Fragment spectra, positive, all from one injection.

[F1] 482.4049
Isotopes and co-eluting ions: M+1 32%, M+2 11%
89.0595 (1000)
133.0859 (805)
283.1763 (350)
177.1136 (279)
133.9818 (258)
467.7279 (247)
98.0925 (226)
219.1224 (198) <C10H19O5+>
Best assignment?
Composition C25H56NO7+; not identified further. Estimated probability 1.00. RT = 14.9 min CE 30.

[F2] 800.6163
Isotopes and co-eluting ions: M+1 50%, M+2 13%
184.0734 (1000) <C5H15NO4P+>
86.0963 (27)
800.6160 (18) <C45H87NO8P+ precursor>
124.9996 (13)
185.0765 (10)
Annotation?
Likely formula C45H86NO8P ([M+H]+, ion C45H87NO8P+). Class: Glycerophospholipids. Estimated probability 0.98. RT = 14.9 min CE 30.

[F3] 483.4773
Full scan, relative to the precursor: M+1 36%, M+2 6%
97.1011 (1000) <C7H13+>
111.1166 (775) <C8H15+>
83.0853 (620) <C6H11+>
71.0855 (578) <C5H11+>
57.0699 (455) <C4H9+>
69.0698 (424) <C5H9+>
89.0592 (324)
125.1322 (285) <C9H17+>
61.0285 (281) <C2H5O2+>
258.0625 (224)
62.0043 (214)
93.0528 (212)
What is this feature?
Tentative composition C31H63O3+. Estimated probability 0.86. RT = 14.9 min CE 30.

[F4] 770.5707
184.0731 (1000) <C5H15NO4P+>
629.5495 (174) <C41H73O4+ loss of C2H8NO4P>
86.0965 (36)
630.5530 (24)
95.0851 (17)
109.1007 (17)
104.1070 (16)
81.0700 (15)
185.0766 (13)
125.0001 (12)
121.1015 (11)
Annotation?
Composition C43H81NO8P+; not identified further. Class: Glycerophospholipids. Estimated probability 1.00. RT = 14.9 min CE 30.

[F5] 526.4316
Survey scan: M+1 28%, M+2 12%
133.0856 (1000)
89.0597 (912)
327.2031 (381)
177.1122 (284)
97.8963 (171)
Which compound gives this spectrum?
Likely formula C27H56O8 ([M+NH4]+, ion C27H60NO8+). Estimated probability 0.98. RT = 14.9 min CE 30.
Ranked candidates for C27H56O8 [M+NH4]+: CCCCCCCCCCCCCOCCOCCOCCOCCOCCOCCOCCO (0.19); CCCCCCCCCCCC(C)OCCOCCOCCOCCOCCOCCOCCO (in silico) (0.10); something else (0.71)

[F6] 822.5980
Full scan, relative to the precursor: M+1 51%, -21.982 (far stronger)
146.9816 (1000) <C2H5NaO4P+>
639.5330 (750) <C42H71O4+ loss of C3H15NNaO4P>
763.5261 (359)
617.5523 (316) <C43H71NO+•>
86.0963 (284) <C5H12N+>
822.6008 (271) <C45H86NNaO8P+ precursor>
184.0723 (216)
640.5380 (94)
764.5292 (66)
467.2497 (54)
398.7633 (49)
Best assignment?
Tentative composition C45H86NNaO8P+. RT = 14.9 min CE 30.

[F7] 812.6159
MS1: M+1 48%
184.0732 (1000) <C5H15NO4P+>
222.0137 (171)
86.0965 (38)
120.9664 (23)
185.0770 (17)
125.0001 (15)
124.0369 (12)
629.5599 (10)
223.0175 (10)
Annotation?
Fragments are those of a phosphatidylcholine. Mass fits PC 38:3, C46H86NO8P, as [M+H]+. RT = 14.9 min CE 30.

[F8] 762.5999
184.0731 (1000) <C5H15NO4P+>
159.1013 (28)
443.3162 (25)
86.0960 (23)
762.6006 (22) <C42H85NO8P+ precursor>
131.0854 (15)
201.1633 (14)
185.0764 (13)
125.0002 (13)
85.0647 (11)
119.0856 (11)
Identity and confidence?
[M+H]+ of PC 34:0, C42H84NO8P. Estimated probability 0.92. RT = 14.9 min CE 30.

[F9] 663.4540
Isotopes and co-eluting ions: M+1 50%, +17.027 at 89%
495.2656 (1000) <C30H40O4P+ loss of C12H24>
551.3284 (555) <C34H48O4P+ loss of C8H16>
439.2032 (260) <C26H32O4P+>
607.3908 (231) <C38H56O4P+ loss of C4H8>
496.2709 (87)
552.3368 (63)
383.1417 (33)
551.2218 (33)
608.3882 (25)
548.6193 (24)
440.2075 (24)
102.9900 (21)
529.4106 (21)
205.8146 (20)
75.0932 (19)
What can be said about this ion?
Level 2: Tris(2,4-di-tert-butylphenyl)phosphate | C42H63O4P | [M+H]+ | CC(C)(C)c1ccc(OP(=O)(Oc2ccc(C(C)(C)C)cc2C(C)(C)C)Oc2ccc(C(C)(C)C)cc2C(C)(C)C)c(C(C)(C)C)c1. RT = 14.9 min CE 30.

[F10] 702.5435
339.2891 (1000) <C21H39O3+>
299.2567 (252) <C18H35O3+>
364.2606 (200) <C18H39NO4P+>
95.0856 (72) <C7H11+>
89.0598 (70)
109.1009 (70) <C8H13+>
266.2844 (67) <C18H36N+>
313.2729 (66) <C19H37O3+>
133.0860 (63)
81.0697 (63) <C6H9+>
121.1011 (56) <C9H13+>
113.0595 (55) <C6H9O2+>
83.0855 (51) <C6H11+>
135.1161 (48) <C10H15+>
325.2724 (46) <C20H37O3+>
265.2543 (42)
97.1013 (42) <C7H13+>
279.2668 (36)
340.2929 (36)
123.1168 (35)
111.1172 (33)
149.1330 (30)
What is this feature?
Likely formula C39H76NO7P ([M+H]+, ion C39H77NO7P+). Estimated probability 0.93. RT = 14.9 min CE 30.

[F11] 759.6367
184.0732 (1000) <C5H15NO4P+>
618.5535 (452)
617.5497 (45)
95.0853 (38)
109.1009 (35)
619.5586 (32)
81.0697 (30)
677.5295 (29)
83.0853 (29)
86.0962 (28)
97.1008 (27)
124.9997 (18)
135.1169 (18)
111.1163 (18)
121.1009 (16)
185.0769 (16)
123.1169 (15)
279.2685 (14)
265.2525 (12)
96.0888 (11)
309.2982 (11)
Which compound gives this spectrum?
[M+H]+ of SM 38:1;O2, C43H87N2O6P. Estimated probability 0.93. RT = 15.0 min CE 30.

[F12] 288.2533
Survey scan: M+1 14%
106.0860 (1000) <C4H12NO2+ loss of C12H22O>
88.0757 (344) <C4H10NO+>
227.2007 (263) <C14H27O2+ loss of C2H7NO>
246.8995 (150)
231.0946 (150)
145.9650 (130)
Which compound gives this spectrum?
Lauryl diethanolamide, CCCCCCCCCCCC(=O)N(CCO)CCO or a close isomer (C16H33NO3, [M+H]+). Estimated probability 0.97. RT = 15.0 min CE 30.
Ranked candidates for C16H33NO3 [M+H]+: Lauryl diethanolamide, CCCCCCCCCCCC(=O)N(CCO)CCO (0.16); something else (0.84)

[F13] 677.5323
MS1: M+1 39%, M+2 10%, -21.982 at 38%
677.5320 (1000) <C39H74NaO7+ precursor>
617.5110 (119) <C37H70NaO5+ loss of C2H4O2>
495.2632 (21)
285.2414 (12) <C17H33O3+>
557.4886 (11) <C35H66NaO3+ loss of C4H8O4>
618.5123 (11)
286.2429 (8)
617.6310 (8)
What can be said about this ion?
Likely formula C39H74O7 ([M+Na]+, ion C39H74NaO7+). Estimated probability 0.97. RT = 15.0 min CE 30.

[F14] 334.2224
97.0645 (1000) <C6H9O+>
115.0753 (475) <C6H11O2+>
101.0598 (464) <C5H9O2+>
131.0710 (393) <C6H11O3+>
113.0603 (390) <C6H9O2+>
57.0334 (390) <C3H5O+>
100.0716 (337)
Identity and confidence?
Composition C16H32NO6+; not identified further. Estimated probability 0.95. RT = 15.0 min CE 30.

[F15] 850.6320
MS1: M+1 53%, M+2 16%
184.0731 (1000) <C5H15NO4P+>
850.6255 (23) <C49H89NO8P+ precursor>
125.0000 (20)
185.0783 (14)
Which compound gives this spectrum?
Likely formula C49H88NO8P ([M+H]+, ion C49H89NO8P+). Estimated probability 0.93. RT = 15.0 min CE 30.

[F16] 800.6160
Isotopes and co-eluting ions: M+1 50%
184.0732 (1000) <C5H15NO4P+>
86.0962 (30)
800.6132 (19) <C45H87NO8P+ precursor>
124.9996 (15)
185.0765 (13)
Annotation?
Likely formula C45H86NO8P ([M+H]+, ion C45H87NO8P+). Estimated probability 0.98. RT = 15.0 min CE 30.

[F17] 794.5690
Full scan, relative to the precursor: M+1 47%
653.5491 (1000) <C43H73O4+ loss of C2H8NO4P>
369.3356 (708) <C23H45O3+>
95.0855 (139) <C7H11+>
109.1006 (103) <C8H13+>
131.0853 (101) <C10H11+>
119.0847 (97) <C9H11+>
91.0543 (93) <C7H7+>
654.5533 (87)
145.1015 (71) <C11H13+>
184.0734 (70) <C5H15NO4P+>
328.2646 (70)
159.1166 (67) <C12H15+>
133.1013 (67) <C10H13+>
93.0700 (67) <C7H9+>
85.1014 (65) <C6H13+>
117.0703 (64) <C9H9+>
132.1382 (55) <C7H18NO+>
107.0855 (52) <C8H11+>
97.1010 (47) <C7H13+>
369.3943 (41)
111.1170 (40) <C8H15+>
105.0697 (39)
Annotation?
Composition C45H81NO8P+; not identified further. Estimated probability 1.00. RT = 15.0 min CE 30.

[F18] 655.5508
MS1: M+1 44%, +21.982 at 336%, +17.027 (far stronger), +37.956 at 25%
113.0597 (1000) <C6H9O2+>
95.0492 (319) <C6H7O+>
173.0810 (236) <C8H13O4+>
97.1013 (219) <C7H13+>
83.0489 (194) <C5H7O+>
Annotation?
Likely formula C39H74O7 ([M+H]+, ion C39H75O7+). This ion alone may not settle the call. Estimated probability 0.90. RT = 15.0 min CE 30.

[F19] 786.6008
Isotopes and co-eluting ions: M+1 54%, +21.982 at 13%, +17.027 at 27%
617.5497 (1000) <C40H73O4+ loss of C4H12NO4P>
184.0732 (431) <C5H15NO4P+>
170.0573 (248) <C4H13NO4P+>
618.5518 (119)
95.0852 (90) <C7H11+>
109.1011 (90) <C8H13+>
97.1010 (63) <C7H13+>
265.2529 (57) <C18H33O+>
83.0855 (49) <C6H11+>
135.1171 (39)
617.4191 (33)
121.1010 (31)
149.1327 (29)
123.1173 (25)
279.2675 (24)
137.1318 (17)
157.1587 (15)
Which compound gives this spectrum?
Composition C44H85NO8P+; not identified further. Class: Glycerophospholipids. Estimated probability 1.00. RT = 15.0 min CE 30.

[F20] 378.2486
97.0646 (1000) <C6H9O+>
99.0439 (823) <C5H7O2+>
74.0961 (531) <C4H12N+>
118.9296 (458)
246.0244 (444)
Identity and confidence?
Composition C18H36NO7+; not identified further. Estimated probability 0.91. RT = 15.0 min CE 30.

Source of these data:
Instrument: Thermo Orbitrap ID-X Tribrid
This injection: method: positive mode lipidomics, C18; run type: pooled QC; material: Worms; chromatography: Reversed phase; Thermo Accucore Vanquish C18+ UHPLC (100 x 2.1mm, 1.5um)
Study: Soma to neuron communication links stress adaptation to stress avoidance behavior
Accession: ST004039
